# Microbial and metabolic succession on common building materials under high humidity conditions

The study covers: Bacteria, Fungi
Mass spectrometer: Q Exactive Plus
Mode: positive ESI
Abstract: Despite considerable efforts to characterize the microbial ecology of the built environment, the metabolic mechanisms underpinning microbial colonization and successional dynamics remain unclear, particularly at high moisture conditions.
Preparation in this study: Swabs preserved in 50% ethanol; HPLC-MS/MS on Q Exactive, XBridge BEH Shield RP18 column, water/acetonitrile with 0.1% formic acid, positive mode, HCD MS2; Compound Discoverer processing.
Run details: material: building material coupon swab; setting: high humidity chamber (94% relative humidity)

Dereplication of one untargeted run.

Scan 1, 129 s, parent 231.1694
{"ms2": [[55.0548,48,"C4H7+"],[72.0813,999,"C4H10N+"],[85.0288,144],[86.0968,169,"C5H12N+"],[97.0286,62],[132.1017,51,"C6H14NO2+ (C5H9NO lost)"]]}
-> [M+H]+, C11H22N2O3, CCC(C)C(NC(=O)C(N)C(C)C)C(=O)O, ValylIsoleucine [level 2] Regioisomers cannot be ruled out by MS2. Belongs to Carboxylic acids and derivatives.

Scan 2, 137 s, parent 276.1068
{"ms2": [[84.0448,222,"C4H6NO+"],[98.9844,127],[115.0389,176,"C5H7O3+"],[128.0702,139,"C6H10NO2+"],[129.0180,184,"C5H5O4+"],[138.0910,207,"C8H12NO+"],[157.0491,999,"C7H9O4+"],[166.0860,224,"C9H12NO2+"],[184.0963,308,"C9H14NO3+ (C2H4O4 lost)"],[212.0908,199,"C10H14NO4+ (CH2O2 + H2O lost)"],[214.1070,133,"C10H16NO4+ (CH2O3 lost)"],[230.1018,670,"C10H16NO5+ (CH2O2 lost)"],[258.0966,230,"C11H16NO6+ (H2O lost)"],[276.1068,274,"precursor"]]}
-> The ion is C11H18NO7+. Likely class: Carboxylic acids and derivatives.

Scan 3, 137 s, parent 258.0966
{"ms2": [[82.0655,243,"C5H8N+"],[85.0288,252,"C4H5O2+"],[104.1071,274],[128.0704,999,"C6H10NO2+"],[129.0737,50],[131.0334,60,"C5H7O4+"],[148.0755,46,"C9H10NO+"],[166.0853,45,"C9H12NO2+ (C2H4O4 lost)"],[212.0911,602,"C10H14NO4+ (CH2O2 lost)"],[230.1015,88,"C10H16NO5+ (CO lost)"],[258.0959,359,"precursor"]]}
-> The ion is C11H16NO6+. Likely class: Carboxylic acids and derivatives.

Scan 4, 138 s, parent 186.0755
{"ms2": [[69.0702,78,"C5H9+"],[81.0700,81,"C6H9+"],[93.0697,112,"C7H9+ (CH3NO4 lost)"],[107.0854,213],[109.1010,122],[112.0755,71,"C6H10NO+ (C2H2O3 lost)"],[123.1164,80],[126.0548,120,"C6H8NO2+ (C2H4O2 lost)"],[138.0546,472,"C7H8NO2+ (CH4O2 lost)"],[140.0701,999,"C7H10NO2+ (CH2O2 lost)"],[143.0630,67],[144.0650,160,"C6H10NO3+ (C2H2O lost)"],[158.0806,102,"C7H12NO3+ (CO lost)"],[186.0754,846,"precursor"]]}
-> The ion is C8H12NO4+.

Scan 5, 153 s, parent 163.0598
{"ms2": [[55.0550,351,"C4H7+"],[57.0706,722,"C4H9+"],[67.0548,45,"C5H7+ (CH4O5 lost)"],[81.0702,43],[83.0859,256],[89.0601,999,"C4H9O2+ (C2H2O3 lost)"],[105.0335,476],[107.0707,155,"C4H11O3+ (C2O2 lost)"],[121.0646,47],[145.0649,102]]}
-> The ion is C6H11O5+.

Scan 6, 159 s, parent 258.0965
{"ms2": [[82.0656,267,"C5H8N+"],[85.0288,358,"C4H5O2+"],[104.1070,224],[128.0704,999,"C6H10NO2+"],[131.0336,46,"C5H7O4+"],[166.0867,51,"C9H12NO2+ (C2H4O4 lost)"],[194.0819,44,"C10H12NO3+ (CH2O2 + H2O lost)"],[212.0913,603,"C10H14NO4+ (CH2O2 lost)"],[230.1022,97,"C10H16NO5+ (CO lost)"],[258.0961,418,"precursor"]]}
-> C11H16NO6+; most likely C11H15NO6 as [M+H]+. No structure assigned. Likely class: Carboxylic acids and derivatives.
Structure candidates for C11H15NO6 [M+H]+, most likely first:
- 2-(2,7-dioxoazepan-1-yl)pentanedioic acid, O=C(O)CCC(C(=O)O)N1C(=O)CCCCC1=O (44%)
- 2-(4-methyl-2,6-dioxopiperidin-1-yl)pentanedioic acid, CC1CC(=O)N(C(CCC(=O)O)C(=O)O)C(=O)C1 (8%)
- other (48%)

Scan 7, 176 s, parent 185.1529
{"ms2": [[69.0452,289],[69.0704,313,"C5H9+"],[75.0265,320],[81.0703,323,"C6H9+"],[83.0859,381,"C6H11+"],[93.0702,578,"C7H9+ (C4H12O2 lost)"],[99.9693,611],[107.0857,999,"C8H11+ (C3H10O2 lost)"],[111.0806,535,"C7H11O+ (C4H10O lost)"],[117.9797,904],[121.1012,462,"C9H13+ (C2H8O2 lost)"],[139.0751,662],[143.0630,639],[149.1325,303,"C11H17+ (2 H2O lost)"]]}
-> C11H21O2+; most likely C11H20O2 as [M+H]+. No structure assigned.

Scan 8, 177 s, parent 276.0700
{"ms2": [[84.0447,92],[105.0185,68,"C3H5O4+"],[111.0079,61,"C5H3O3+"],[114.0914,125],[115.0391,185,"C5H7O3+"],[129.0179,202,"C5H5O4+"],[133.0492,121,"C5H9O4+"],[138.0913,52],[139.0026,56],[157.0492,999,"C7H9O4+"],[184.0963,51],[230.1019,128]]}
-> Best ion formula, uncertain: C10H14NO8+. Likely class: Carboxylic acids and derivatives.
Structure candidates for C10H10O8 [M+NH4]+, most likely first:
- Aceglatone, CC(=O)OC1C(=O)OC2C(OC(C)=O)C(=O)OC12 (34%)
- other (66%)

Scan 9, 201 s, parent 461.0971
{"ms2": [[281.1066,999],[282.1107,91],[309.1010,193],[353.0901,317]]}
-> No confident match or formula.

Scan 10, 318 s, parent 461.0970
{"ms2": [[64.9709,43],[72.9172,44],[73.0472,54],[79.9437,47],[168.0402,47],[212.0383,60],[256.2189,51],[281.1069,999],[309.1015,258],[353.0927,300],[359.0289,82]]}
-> No confident match or formula.

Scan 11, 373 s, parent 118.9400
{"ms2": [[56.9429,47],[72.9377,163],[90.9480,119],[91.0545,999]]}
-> Unknown.

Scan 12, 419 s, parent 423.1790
{"ms2": [[102.0376,67,"C4H8NS+"],[123.0440,92,"C7H7O2+"],[126.0549,70,"C6H8NO2+"],[129.1020,85,"C6H13N2O+"],[131.0640,240,"C5H11N2S+"],[139.0382,312,"C7H7O3+"],[149.0739,999,"C5H13N2OS+"],[175.0535,153],[180.0659,270,"C9H10NO3+"],[198.0755,86,"C9H12NO4+"],[231.1164,83,"C10H19N2O2S+"],[261.1261,74,"C11H21N2O3S+"],[293.1150,646],[405.1670,328,"C17H29N2O7S+ (H2O lost)"]]}
-> C17H31N2O8S+; most likely C17H30N2O8S as [M+H]+. No structure assigned.
Structure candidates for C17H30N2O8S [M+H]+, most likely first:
- CC(C)(CO)C(O)C(=O)NCCC(=O)NCCSC(=O)CC(O)CCC(=O)O (11%)
- CC(O)(CC(=O)O)CC(=O)SCCNC(=O)CCNC(=O)C(O)C(C)(C)CO (in silico) (5%)
- other (84%)

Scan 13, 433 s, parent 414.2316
{"ms2": [[70.0656,47],[71.0497,683,"C4H7O+"],[83.0497,61,"C5H7O+"],[84.0565,44],[85.0287,999,"C4H5O2+"],[86.0969,76],[127.0389,61,"C6H7O3+"],[129.0547,298,"C6H9O3+"],[147.0653,50,"C6H11O4+"],[184.0727,98],[222.7973,48],[225.8446,57],[268.1154,77],[321.3453,60]]}
-> C17H36NO10+; most likely C17H32O10 as [M+NH4]+. No structure assigned. Likely class: Fatty Acyls.

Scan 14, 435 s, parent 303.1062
{"ms2": [[69.0704,958,"C5H9+"],[87.0445,364,"C4H7O2+"],[90.0207,46],[111.1168,999,"C8H15+"],[115.0389,170,"C5H7O3+"],[189.0754,69,"C8H13O5+"],[201.7919,43]]}
-> Level 4: C13H18O8 | [M+H]+.

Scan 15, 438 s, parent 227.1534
{"ms2": [[58.0658,215,"C3H8N+"],[114.0912,112],[130.0646,75,"C9H8N+ (C6H11N lost)"],[154.0648,177,"C11H8N+ (C4H11N lost)"],[167.0725,47],[168.0804,116,"C12H10N+ (C3H9N lost)"],[171.0910,402,"C11H11N2+ (C4H8 lost)"],[182.0956,87,"C13H12N+ (C2H7N lost)"],[198.1275,85,"C14H16N+ (CH3N lost)"],[210.1271,999,"C15H16N+ (NH3 lost)"],[211.1307,115],[227.1540,193,"precursor"]]}
-> C15H19N2+; most likely C15H18N2 as [M+H]+. No structure assigned.
Structure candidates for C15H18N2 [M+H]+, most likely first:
- CC(C)=CC1NCCc2c[nH]c3cccc1c23 (39%)
- CC(C)=CC1c2cccc3[nH]cc(c23)CC1N (in silico) (3%)
- other (58%)

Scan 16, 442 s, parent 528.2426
{"ms2": [[137.0593,619,"C8H9O2+"],[149.0594,129,"C9H9O2+"],[151.0749,867,"C9H11O2+"],[161.0591,485,"C10H9O2+"],[163.0749,629,"C10H11O2+"],[175.0749,132,"C11H11O2+"],[189.0906,864,"C12H13O2+"],[207.1008,999,"C12H15O3+"],[255.1005,204,"C16H15O3+"],[285.1120,194,"C17H17O4+"],[287.1267,698,"C17H19O4+"],[311.1254,184],[313.1421,290],[331.1517,132]]}
-> C25H38NO11+; most likely C25H34O11 as [M+NH4]+. No structure assigned.

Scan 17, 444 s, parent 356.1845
{"ms2": [[161.0956,174,"C11H13O+"],[177.0907,96,"C11H13O2+"],[249.1839,193],[294.1239,999,"C19H18O3+•"],[295.1267,120],[310.1189,505,"C19H18O4+•"],[311.1212,86],[325.1412,331]]}
-> The ion is C21H26NO4+.

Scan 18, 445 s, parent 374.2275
{"ms2": [[72.0813,360,"C4H10N+"],[86.0968,255,"C5H12N+"],[129.1020,86,"C6H13N2O+"],[146.1172,449,"C7H16NO2+"],[156.1014,45,"C8H14NO2+"],[157.0684,82],[201.1228,999,"C9H17N2O3+"],[202.1263,49]]}
-> C17H32N3O6+; most likely C17H31N3O6 as [M+H]+. No structure assigned. Likely class: Polypeptides.

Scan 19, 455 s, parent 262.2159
{"ms2": [[99.0805,26,"C6H11O+"],[107.0853,28,"C8H11+"],[109.1012,272,"C8H13+"],[121.1008,16,"C9H13+"],[123.0801,40,"C8H11O+"],[127.1115,100,"C8H15O+"],[133.1006,30,"C10H13+"],[149.1319,36,"C11H17+"],[151.1112,79,"C10H15O+"],[173.1316,33,"C13H17+ (C4H11NO lost)"],[191.1427,65,"C13H19O+ (C4H9N lost)"],[209.1530,195],[227.1631,85],[262.2156,999,"precursor"]]}
-> The ion is C17H28NO+.

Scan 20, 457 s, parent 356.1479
{"ms2": [[161.0958,120,"C11H13O+"],[177.0912,58,"C11H13O2+"],[249.1842,105],[265.0866,50,"C17H13O3+ (C3H9NO2 lost)"],[294.0890,45],[308.1032,999,"C19H16O4+•"],[309.0747,96],[309.1088,170],[324.0978,529,"C19H16O5+•"],[325.1030,67],[339.1213,546,"C20H19O5+ (NH3 lost)"],[340.1233,82]]}
-> The ion is C20H22NO5+.
